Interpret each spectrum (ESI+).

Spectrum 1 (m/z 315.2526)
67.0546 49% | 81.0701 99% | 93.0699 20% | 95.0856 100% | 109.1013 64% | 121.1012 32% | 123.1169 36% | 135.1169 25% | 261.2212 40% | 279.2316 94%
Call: Ion C18H35O4+, likely [M+H]+ of C18H34O4; structure open. (p = 0.81). tR 5.3 min.
Fragment ions: 279.2316: C18H31O2+ loss of 2 H2O; 261.2212: C18H29O+ loss of 3 H2O; 135.1169: C10H15+; 123.1169: C9H15+; 121.1012: C9H13+; 109.1013: C8H13+; 95.0856: C7H11+; 93.0699: C7H9+; 81.0701: C6H9+; 67.0546: C5H7+
Possible structures for C18H34O4 [M+H]+ (probability): 18-hydroxy-(9,10)-epoxy-octadecanoate, O=C(O)CCCCCCCC1OC1CCCCCCCCO 10%; other 90%

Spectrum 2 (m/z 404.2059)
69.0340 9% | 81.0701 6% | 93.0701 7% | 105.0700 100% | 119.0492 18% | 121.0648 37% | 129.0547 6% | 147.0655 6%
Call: Ion C22H30NO6+, likely [M+NH4]+ of C22H26O6; structure open. (p = 0.96). tR 5.3 min.
Fragment ions: 147.0655: C6H11O4+; 129.0547: C6H9O3+; 121.0648: C8H9O+; 119.0492: C8H7O+; 105.0700: C8H9+; 93.0701: C7H9+; 81.0701: C6H9+; 69.0340: C4H5O+
Possible structures for C22H26O6 [M+NH4]+ (probability): Cc1ccc(C2OC3COC(c4ccc(C)cc4)OC3C(C(O)CO)O2)cc1 47%; Cc1ccc(C2OCC(C(O)C(O)C3COC(c4ccc(C)cc4)O3)O2)cc1 9%; Cc1ccccc1C1OC2COC(c3ccccc3C)OC2C(C(O)CO)O1 4%; Cc1ccc(C2OCC(C3OC(c4ccc(C)cc4)OC3C(O)CO)O2)cc1 3%; other 37%

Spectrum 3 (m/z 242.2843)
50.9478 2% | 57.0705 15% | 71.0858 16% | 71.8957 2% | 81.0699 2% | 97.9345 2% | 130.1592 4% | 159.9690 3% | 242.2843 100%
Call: Composition C16H36N+; not identified further. (p = 1.00). tR 5.3 min.
Fragment ions: 242.2843: C16H36N+ precursor; 130.1592: C8H20N+; 71.0858: C5H11+; 57.0705: C4H9+

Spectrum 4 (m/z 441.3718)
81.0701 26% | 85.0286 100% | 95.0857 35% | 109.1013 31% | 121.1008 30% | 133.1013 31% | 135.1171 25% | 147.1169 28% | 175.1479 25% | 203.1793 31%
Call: Composition C30H49O2+; not identified further. Likely class: Prenol lipids. (p = 1.00). tR 5.4 min.
Fragment ions: 203.1793: C15H23+; 175.1479: C13H19+; 147.1169: C11H15+; 135.1171: C10H15+; 133.1013: C10H13+; 121.1008: C9H13+; 109.1013: C8H13+; 95.0857: C7H11+; 85.0286: C4H5O2+; 81.0701: C6H9+

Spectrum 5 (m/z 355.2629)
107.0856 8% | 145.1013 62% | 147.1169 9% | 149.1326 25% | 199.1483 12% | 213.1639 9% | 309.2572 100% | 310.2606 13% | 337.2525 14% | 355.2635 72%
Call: Composition C24H35O2+; not identified further. Likely class: Steroids and steroid derivatives. May be an in-source fragment. (p = 1.00). tR 5.4 min.
Fragment ions: 355.2635: C24H35O2+ precursor; 337.2525: C24H33O+ loss of H2O; 309.2572: C23H33+ loss of CH2O2; 213.1639: C16H21+; 199.1483: C15H19+; 149.1326: C11H17+; 147.1169: C11H15+; 145.1013: C11H13+; 107.0856: C8H11+

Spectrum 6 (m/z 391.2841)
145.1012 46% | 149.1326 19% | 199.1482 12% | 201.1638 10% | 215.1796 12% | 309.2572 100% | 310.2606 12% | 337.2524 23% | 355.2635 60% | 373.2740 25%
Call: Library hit: 12-Ketolithocholic acid; C24H38O4; [M+H]+; CC(CCC(=O)O)C1CCC2C3CCC4CC(O)CCC4(C)C3CC(=O)C12C. A positional isomer or stereoisomer could give the same spectrum. tR 5.4 min.
Fragment ions: 373.2740: C24H37O3+ loss of H2O; 355.2635: C24H35O2+ loss of 2 H2O; 337.2524: C24H33O+ loss of 3 H2O; 309.2572: C23H33+ loss of CH6O4; 215.1796: C16H23+; 201.1638: C15H21+; 199.1482: C15H19+; 149.1326: C11H17+; 145.1012: C11H13+

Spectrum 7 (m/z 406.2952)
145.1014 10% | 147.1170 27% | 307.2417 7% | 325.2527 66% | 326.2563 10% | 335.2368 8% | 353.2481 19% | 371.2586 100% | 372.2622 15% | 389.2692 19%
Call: Composition C24H40NO4+; not identified further. Likely class: Steroids and steroid derivatives. (p = 1.00). tR 5.5 min.
Fragment ions: 389.2692: C24H37O4+ loss of NH3; 371.2586: C24H35O3+ loss of H2O + NH3; 353.2481: C24H33O2+ loss of 2 H2O + NH3; 335.2368: C24H31O+ loss of H9NO3; 325.2527: C23H33O+ loss of CH7NO3; 307.2417: C23H31+ loss of CH9NO4; 147.1170: C11H15+; 145.1014: C11H13+

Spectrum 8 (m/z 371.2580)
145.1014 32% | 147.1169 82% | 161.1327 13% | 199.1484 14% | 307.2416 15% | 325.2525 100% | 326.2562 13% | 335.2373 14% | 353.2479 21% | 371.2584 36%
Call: Composition C24H35O3+; not identified further. Likely class: Steroids and steroid derivatives. (p = 1.00). tR 5.5 min.
Fragment ions: 371.2584: C24H35O3+ precursor; 353.2479: C24H33O2+ loss of H2O; 335.2373: C24H31O+ loss of 2 H2O; 325.2525: C23H33O+ loss of CH2O2; 307.2416: C23H31+ loss of CH2O2 + H2O; 199.1484: C15H19+; 161.1327: C12H17+; 147.1169: C11H15+; 145.1014: C11H13+

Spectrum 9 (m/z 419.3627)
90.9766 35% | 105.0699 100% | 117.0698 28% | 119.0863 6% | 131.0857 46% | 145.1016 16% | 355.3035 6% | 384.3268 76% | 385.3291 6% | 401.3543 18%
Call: Ion C26H47N2O2+, likely [M+H]+ of C26H46N2O2; structure open. (p = 0.82). tR 5.5 min.
Fragment ions: 401.3543: C26H45N2O+ loss of H2O; 384.3268: C26H42NO+ loss of H2O + NH3; 145.1016: C11H13+; 131.0857: C10H11+; 119.0863: C9H11+; 117.0698: C9H9+; 105.0699: C8H9+

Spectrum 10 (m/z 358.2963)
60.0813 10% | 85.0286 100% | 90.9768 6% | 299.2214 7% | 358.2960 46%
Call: CAR 13:0, C20H39NO4, [M+H]+; acylcarnitine by its class-specific fragments. Branching and the place of the chain on the backbone are not determined. tR 5.5 min.
Fragment ions: 358.2960: C20H40NO4+ precursor; 299.2214: C17H31O4+ loss of C3H9N; 85.0286: C4H5O2+; 60.0813: C3H10N+

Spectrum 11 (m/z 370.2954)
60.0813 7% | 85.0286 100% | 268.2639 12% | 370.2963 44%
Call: acylcarnitine; CAR 14:1; C21H39NO4; [M+H]+. The chain is known only by its carbons and double bonds. tR 5.6 min.
Fragment ions: 370.2963: C21H40NO4+ precursor; 268.2639: C17H34NO+; 85.0286: C4H5O2+; 60.0813: C3H10N+

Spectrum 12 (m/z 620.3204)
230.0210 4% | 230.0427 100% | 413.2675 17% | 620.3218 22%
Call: Not annotated. tR 5.6 min.

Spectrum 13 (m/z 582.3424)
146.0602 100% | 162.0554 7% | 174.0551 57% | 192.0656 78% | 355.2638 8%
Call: Ion C34H48NO7+, likely [M+H]+ of C34H47NO7; structure open. Likely class: Steroids and steroid derivatives. (p = 0.95). tR 5.6 min.
Fragment ions: 355.2638: C24H35O2+; 192.0656: C10H10NO3+; 174.0551: C10H8NO2+; 162.0554: C9H8NO2+; 146.0602: C9H8NO+
Possible structures for C34H47NO7 [M+H]+ (probability): CC(CCC(=O)O)C1CCC2C3C(O)CC4CC(OC(=O)CC5C(=O)Nc6ccccc65)CCC4(C)C3CC(O)C12C (in silico) 17%; other 83%

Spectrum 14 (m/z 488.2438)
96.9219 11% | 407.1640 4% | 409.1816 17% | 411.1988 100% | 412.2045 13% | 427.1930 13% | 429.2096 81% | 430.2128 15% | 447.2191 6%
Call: Not annotated. tR 5.7 min.

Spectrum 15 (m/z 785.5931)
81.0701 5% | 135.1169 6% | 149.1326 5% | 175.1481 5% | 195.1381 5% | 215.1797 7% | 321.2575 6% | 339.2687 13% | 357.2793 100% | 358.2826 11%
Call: Composition C48H81O8+; not identified further. Likely class: Steroids and steroid derivatives. (p = 1.00). tR 5.7 min.
Fragment ions: 357.2793: C24H37O2+; 339.2687: C24H35O+; 321.2575: C24H33+; 215.1797: C16H23+; 195.1381: C12H19O2+; 175.1481: C13H19+; 149.1326: C11H17+; 135.1169: C10H15+; 81.0701: C6H9+
Possible structures for C24H40O4 [2M+H]+ (probability): Deoxycholic acid, CC(CCC(=O)O)C1CCC2C3CCC4CC(O)CCC4(C)C3CC(O)C12C 30%; ChenoDeoxyCholic acid, CC(CCC(=O)O)C1CCC2C3C(O)CC4CC(O)CCC4(C)C3CCC12C 13%; Hyodeoxycholic acid, CC(CCC(=O)O)C1CCC2C3CC(O)C4CC(O)CCC4(C)C3CCC12C 5%; CC(CCC(=O)O)C1CCC2C3CCC4CC(O)CCC4(C)C3C(O)CC12C 4%; 1beta,3alpha-Dihydroxy-5beta-cholan-24-oic Acid, CC(CCC(=O)O)C1CCC2C3CCC4CC(O)CC(O)C4(C)C3CCC12C 3%; other 45%

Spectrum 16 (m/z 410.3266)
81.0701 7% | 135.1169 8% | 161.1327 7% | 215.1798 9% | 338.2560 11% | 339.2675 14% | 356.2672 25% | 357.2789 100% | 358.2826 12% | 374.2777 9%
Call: Tentative: Deoxycholic acid (C24H40O4, [M+NH4]+), CC(CCC(=O)O)C1CCC2C3CCC4CC(O)CCC4(C)C3CC(O)C12C, or a close isomer. Could also be ChenoDeoxyCholic acid (CC(CCC(=O)O)C1CCC2C3C(O)CC4CC(O)CCC4(C)C3CCC12C). Belongs to Lipids and lipid-like molecules > Steroids and steroid derivatives. tR 5.7 min.
Fragment ions: 357.2789: C24H37O2+ loss of 2 H2O + NH3; 339.2675: C24H35O+ loss of H9NO3; 215.1798: C16H23+; 161.1327: C12H17+; 135.1169: C10H15+; 81.0701: C6H9+

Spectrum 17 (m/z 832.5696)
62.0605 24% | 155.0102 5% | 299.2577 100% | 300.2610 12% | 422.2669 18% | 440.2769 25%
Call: Not annotated. tR 5.8 min.

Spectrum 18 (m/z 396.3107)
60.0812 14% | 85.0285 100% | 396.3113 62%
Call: Composition C23H42NO4+; not identified further. Likely class: Fatty Acyls. (p = 1.00). tR 5.8 min.
Fragment ions: 396.3113: C23H42NO4+ precursor; 85.0285: C4H5O2+; 60.0812: C3H10N+

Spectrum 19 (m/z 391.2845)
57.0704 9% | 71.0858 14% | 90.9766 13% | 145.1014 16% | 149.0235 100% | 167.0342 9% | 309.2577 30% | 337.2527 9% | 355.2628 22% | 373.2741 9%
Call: Tentative: 12-Ketolithocholic acid (C24H38O4, [M+H]+), CC(CCC(=O)O)C1CCC2C3CCC4CC(O)CCC4(C)C3CC(=O)C12C, or a close isomer. Compound class: Steroids and steroid derivatives. tR 5.9 min.
Fragment ions: 373.2741: C24H37O3+ loss of H2O; 355.2628: C24H35O2+ loss of 2 H2O; 337.2527: C24H33O+ loss of 3 H2O; 309.2577: C23H33+ loss of CH6O4; 167.0342: C8H7O4+; 149.0235: C8H5O3+; 145.1014: C11H13+

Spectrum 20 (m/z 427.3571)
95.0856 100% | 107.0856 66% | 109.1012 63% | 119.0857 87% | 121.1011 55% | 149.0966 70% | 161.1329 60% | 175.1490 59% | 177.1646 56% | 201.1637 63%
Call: Composition C29H47O2+; not identified further. Likely class: Prenol lipids. (p = 0.99). tR 6.0 min.
Fragment ions: 201.1637: C15H21+; 177.1646: C13H21+; 175.1490: C13H19+; 161.1329: C12H17+; 149.0966: C10H13O+; 121.1011: C9H13+; 119.0857: C9H11+; 109.1012: C8H13+; 107.0856: C8H11+; 95.0856: C7H11+

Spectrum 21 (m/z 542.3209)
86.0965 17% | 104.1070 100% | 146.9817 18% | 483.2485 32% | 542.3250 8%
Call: Ion C26H50NNaO7P+, likely [M+Na]+ of C26H50NO7P; structure open. (p = 0.99). tR 6.0 min.
Fragment ions: 542.3250: C26H50NNaO7P+ precursor; 483.2485: C23H41NaO7P+ loss of C3H9N; 146.9817: C2H5NaO4P+; 104.1070: C5H14NO+; 86.0965: C5H12N+

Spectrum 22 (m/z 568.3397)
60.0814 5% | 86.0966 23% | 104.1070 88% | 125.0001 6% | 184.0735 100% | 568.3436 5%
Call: Level 3: LPC 22:6 | C30H50NO7P | [M+H]+. Double-bond position and branching are not determined. tR 6.0 min.
Fragment ions: 568.3436: C30H51NO7P+ precursor; 184.0735: C5H15NO4P+; 125.0001: C2H6O4P+; 104.1070: C5H14NO+; 86.0966: C5H12N+; 60.0814: C3H10N+

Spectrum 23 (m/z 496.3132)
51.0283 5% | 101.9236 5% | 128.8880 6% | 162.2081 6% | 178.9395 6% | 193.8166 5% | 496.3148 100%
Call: Not annotated. tR 6.1 min.

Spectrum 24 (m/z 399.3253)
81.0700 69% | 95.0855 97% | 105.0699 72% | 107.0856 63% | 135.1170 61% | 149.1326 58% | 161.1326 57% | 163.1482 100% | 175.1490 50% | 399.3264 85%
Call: Composition C27H43O2+; not identified further. (p = 1.00). tR 6.1 min.
Fragment ions: 399.3264: C27H43O2+ precursor; 175.1490: C13H19+; 163.1482: C12H19+; 161.1326: C12H17+; 149.1326: C11H17+; 135.1170: C10H15+; 107.0856: C8H11+; 105.0699: C8H9+; 95.0855: C7H11+; 81.0700: C6H9+

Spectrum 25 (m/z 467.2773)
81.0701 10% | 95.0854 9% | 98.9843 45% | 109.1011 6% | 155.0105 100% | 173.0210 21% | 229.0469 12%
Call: Composition C22H44O8P+; not identified further. Likely class: Glycerophospholipids. (p = 0.99). tR 6.1 min.
Fragment ions: 229.0469: C6H14O7P+; 173.0210: C3H10O6P+; 155.0105: C3H8O5P+; 109.1011: C8H13+; 98.9843: H4O4P+; 95.0854: C7H11+; 81.0701: C6H9+

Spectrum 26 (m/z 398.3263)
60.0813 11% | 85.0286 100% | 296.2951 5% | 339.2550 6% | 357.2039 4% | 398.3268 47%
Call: Lipid: CAR 16:1 (C23H43NO4, [M+H]+). tR 6.2 min.
Fragment ions: 398.3268: C23H44NO4+ precursor; 339.2550: C20H35O4+ loss of C3H9N; 296.2951: C19H38NO+; 85.0286: C4H5O2+; 60.0813: C3H10N+

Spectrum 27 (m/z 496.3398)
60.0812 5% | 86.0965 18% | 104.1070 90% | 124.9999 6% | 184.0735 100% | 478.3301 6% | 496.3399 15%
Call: Fragments are those of a lysophosphatidylcholine. Mass fits LPC 16:0, C24H50NO7P, as [M+H]+. tR 6.2 min.
Fragment ions: 496.3399: C24H51NO7P+ precursor; 478.3301: C24H49NO6P+ loss of H2O; 184.0735: C5H15NO4P+; 124.9999: C2H6O4P+; 104.1070: C5H14NO+; 86.0965: C5H12N+; 60.0812: C3H10N+

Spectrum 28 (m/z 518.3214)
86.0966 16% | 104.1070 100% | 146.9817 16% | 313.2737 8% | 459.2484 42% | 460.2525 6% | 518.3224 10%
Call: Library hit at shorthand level: LPC 16:0 | C24H50NO7P | [M+Na]+. Branching and the place of the chain on the backbone are not determined. Class: lysophosphatidylcholine. tR 6.2 min.
Fragment ions: 518.3224: C24H50NNaO7P+ precursor; 459.2484: C21H41NaO7P+ loss of C3H9N; 313.2737: C19H37O3+; 146.9817: C2H5NaO4P+; 104.1070: C5H14NO+; 86.0966: C5H12N+

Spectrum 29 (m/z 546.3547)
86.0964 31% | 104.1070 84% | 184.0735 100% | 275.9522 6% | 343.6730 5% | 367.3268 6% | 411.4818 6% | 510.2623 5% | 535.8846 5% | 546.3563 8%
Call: Level 3: LPC 20:3 | C28H52NO7P | [M+H]+. The chain is known only by its carbons and double bonds. tR 6.3 min.
Fragment ions: 546.3563: C28H53NO7P+ precursor; 184.0735: C5H15NO4P+; 104.1070: C5H14NO+; 86.0964: C5H12N+

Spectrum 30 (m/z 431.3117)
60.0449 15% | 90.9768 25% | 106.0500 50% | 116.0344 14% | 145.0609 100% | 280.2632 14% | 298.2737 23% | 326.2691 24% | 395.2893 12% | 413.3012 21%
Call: Ion C22H43N2O6+, likely [M+H]+ of C22H42N2O6; structure open. Likely class: Carboxylic acids and derivatives. (p = 1.00). tR 6.3 min.
Fragment ions: 413.3012: C22H41N2O5+ loss of H2O; 395.2893: C22H39N2O4+ loss of 2 H2O; 326.2691: C19H36NO3+; 298.2737: C18H36NO2+; 280.2632: C18H34NO+; 145.0609: C5H9N2O3+; 116.0344: C4H6NO3+; 106.0500: C3H8NO3+; 60.0449: C2H6NO+
Possible structures for C22H42N2O6 [M+H]+ (probability): N-3-hydroxy-13-methyl-hexadecanoyl glycyl-serine, CC(C)CCCCCCCCCCCC(O)CC(=O)NCC(=O)NC(CO)C(=O)O 30%; CCCCCCCCCCCCCCC(O)CC(=O)NCC(=O)NC(CO)C(=O)O (in silico) 3%; CCCC(C)CCCCCCCCCC(O)CC(=O)NCC(=O)NC(CO)C(=O)O 3%; other 64%
